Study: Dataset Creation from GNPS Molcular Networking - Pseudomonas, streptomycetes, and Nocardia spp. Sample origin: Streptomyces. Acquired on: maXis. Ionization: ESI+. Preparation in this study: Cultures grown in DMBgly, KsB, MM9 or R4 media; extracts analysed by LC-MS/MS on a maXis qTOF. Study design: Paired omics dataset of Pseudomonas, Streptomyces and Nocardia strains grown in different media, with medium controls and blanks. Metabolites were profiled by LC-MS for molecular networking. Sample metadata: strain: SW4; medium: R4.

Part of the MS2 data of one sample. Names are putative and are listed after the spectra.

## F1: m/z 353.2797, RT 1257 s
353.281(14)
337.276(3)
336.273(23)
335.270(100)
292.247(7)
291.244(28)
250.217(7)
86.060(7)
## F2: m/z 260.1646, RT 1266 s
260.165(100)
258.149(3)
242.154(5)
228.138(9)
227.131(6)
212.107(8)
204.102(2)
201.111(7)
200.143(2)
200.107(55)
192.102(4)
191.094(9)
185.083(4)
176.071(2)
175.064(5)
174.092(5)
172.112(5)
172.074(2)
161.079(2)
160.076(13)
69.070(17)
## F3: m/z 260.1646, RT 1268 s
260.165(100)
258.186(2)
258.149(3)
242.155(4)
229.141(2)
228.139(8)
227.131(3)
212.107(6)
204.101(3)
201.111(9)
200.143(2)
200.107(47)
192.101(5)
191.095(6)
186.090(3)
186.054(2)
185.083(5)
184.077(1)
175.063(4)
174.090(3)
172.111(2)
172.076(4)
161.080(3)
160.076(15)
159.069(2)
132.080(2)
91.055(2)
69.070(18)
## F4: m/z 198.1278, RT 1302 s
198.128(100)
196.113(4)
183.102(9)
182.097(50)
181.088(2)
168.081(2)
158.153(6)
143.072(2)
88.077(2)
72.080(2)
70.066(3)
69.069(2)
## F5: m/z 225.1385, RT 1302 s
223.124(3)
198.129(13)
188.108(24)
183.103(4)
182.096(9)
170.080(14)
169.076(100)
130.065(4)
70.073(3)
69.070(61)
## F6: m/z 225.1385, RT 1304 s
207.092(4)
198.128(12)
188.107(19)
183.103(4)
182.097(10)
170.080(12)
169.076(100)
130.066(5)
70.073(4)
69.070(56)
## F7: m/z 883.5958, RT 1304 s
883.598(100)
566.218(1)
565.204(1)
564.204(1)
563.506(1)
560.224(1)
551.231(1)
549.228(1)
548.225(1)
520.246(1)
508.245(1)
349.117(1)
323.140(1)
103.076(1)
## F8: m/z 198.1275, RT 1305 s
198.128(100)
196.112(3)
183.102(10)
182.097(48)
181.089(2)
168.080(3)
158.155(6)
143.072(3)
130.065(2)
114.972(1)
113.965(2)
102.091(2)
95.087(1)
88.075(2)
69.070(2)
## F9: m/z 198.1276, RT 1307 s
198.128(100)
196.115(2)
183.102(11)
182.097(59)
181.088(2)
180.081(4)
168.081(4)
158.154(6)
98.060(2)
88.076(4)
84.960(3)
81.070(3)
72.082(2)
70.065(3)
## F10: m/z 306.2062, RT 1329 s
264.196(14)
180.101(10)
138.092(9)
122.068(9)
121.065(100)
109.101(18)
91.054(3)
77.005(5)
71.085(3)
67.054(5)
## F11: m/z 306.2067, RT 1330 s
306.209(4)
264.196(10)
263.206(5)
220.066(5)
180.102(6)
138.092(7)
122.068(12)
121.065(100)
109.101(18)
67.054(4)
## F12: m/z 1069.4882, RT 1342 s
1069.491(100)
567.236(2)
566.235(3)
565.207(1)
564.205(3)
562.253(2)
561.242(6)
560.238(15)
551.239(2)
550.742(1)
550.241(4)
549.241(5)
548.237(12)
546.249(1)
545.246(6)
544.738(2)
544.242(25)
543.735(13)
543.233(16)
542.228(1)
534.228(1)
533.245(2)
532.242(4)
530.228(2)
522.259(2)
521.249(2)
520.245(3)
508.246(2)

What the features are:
F1 (353.2797): Likely formula C20H36N2O3 ([M+H]+, ion C20H37N2O3+).
Fragment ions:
86.060: C4H8NO+
250.217: C16H28NO+
291.244: C18H31N2O+
335.270: C20H35N2O2+
353.281: precursor
F2 (260.1646): Composition C16H22NO2+; not identified further.
Fragment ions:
69.070: C5H9+
160.076: C10H10NO+
172.112: C12H14N+
174.092: C11H12NO+
191.094: C11H13NO2+•
192.102: C11H14NO2+
200.107: C13H14NO+
212.107: C14H14NO+
227.131: C15H17NO+•
228.138: C15H18NO+
242.154: C16H20NO+
260.165: precursor
F3 (260.1646): Likely formula C16H21NO2 ([M+H]+, ion C16H22NO2+). (p = 0.98).
Fragment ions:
69.070: C5H9+
132.080: C9H10N+
160.076: C10H10NO+
172.076: C11H10NO+
185.083: C12H11NO+•
191.095: C11H13NO2+•
192.101: C11H14NO2+
200.107: C13H14NO+
200.143: C14H18N+
204.101: C12H14NO2+
212.107: C14H14NO+
228.139: C15H18NO+
242.155: C16H20NO+
260.165: precursor
F4 (198.1278): Composition C14H16N+; not identified further. May be an in-source fragment. (p = 1.00).
Fragment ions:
70.066: C4H8N+
168.081: C12H10N+
182.097: C13H12N+
198.128: precursor
F5 (225.1385): Likely formula C15H16N2 ([M+H]+, ion C15H17N2+). Likely class: Indoles and derivatives. (p = 0.99).
Structure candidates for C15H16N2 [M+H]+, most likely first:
3-cyanomethyl-6-prenylindole, CC(C)=CCc1ccc2c(CC#N)c[nH]c2c1 0.13
5-DMAIAN, CC(C)=CCc1ccc2[nH]cc(CC#N)c2c1 0.07
none of these 0.80
Fragment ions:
69.070: C5H9+
169.076: C11H9N2+
182.096: C13H12N+
198.129: C14H16N+
F6 (225.1385): Likely formula C15H16N2 ([M+H]+, ion C15H17N2+). (p = 0.99).
Structure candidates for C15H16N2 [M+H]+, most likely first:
3-cyanomethyl-6-prenylindole, CC(C)=CCc1ccc2c(CC#N)c[nH]c2c1 0.13
5-DMAIAN, CC(C)=CCc1ccc2[nH]cc(CC#N)c2c1 0.07
none of these 0.80
Fragment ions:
69.070: C5H9+
130.066: C9H8N+
169.076: C11H9N2+
182.097: C13H12N+
198.128: C14H16N+
F7 (883.5958): No annotation.
F8 (198.1275): Composition C14H16N+; not identified further. May be an in-source fragment.
Fragment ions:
69.070: C5H9+
130.065: C9H8N+
168.080: C12H10N+
182.097: C13H12N+
198.128: precursor
F9 (198.1276): Composition C14H16N+; not identified further. May be an in-source fragment. (p = 1.00).
Fragment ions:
70.065: C4H8N+
81.070: C6H9+
168.081: C12H10N+
182.097: C13H12N+
198.128: precursor
F10 (306.2062): Likely formula C18H27NO3 ([M+H]+, ion C18H28NO3+). (p = 0.91).
Fragment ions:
67.054: C5H7+
109.101: C8H13+
121.065: C8H9O+
138.092: C8H12NO+
180.101: C10H14NO2+
264.196: C16H26NO2+
F11 (306.2067): Level 3: related to FA 9:2;O amide of tyramine, with +CH4 (+16.0313 Da). (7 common, 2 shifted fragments) Ion C18H28NO3+, neutral C18H27NO3. The formula is firmer than the structure.
Fragment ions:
67.054: C5H7+
109.101: C8H13+
121.065: C8H9O+
138.092: C8H12NO+
180.102: C10H14NO2+
306.209: precursor
F12 (1069.4882): Unknown.
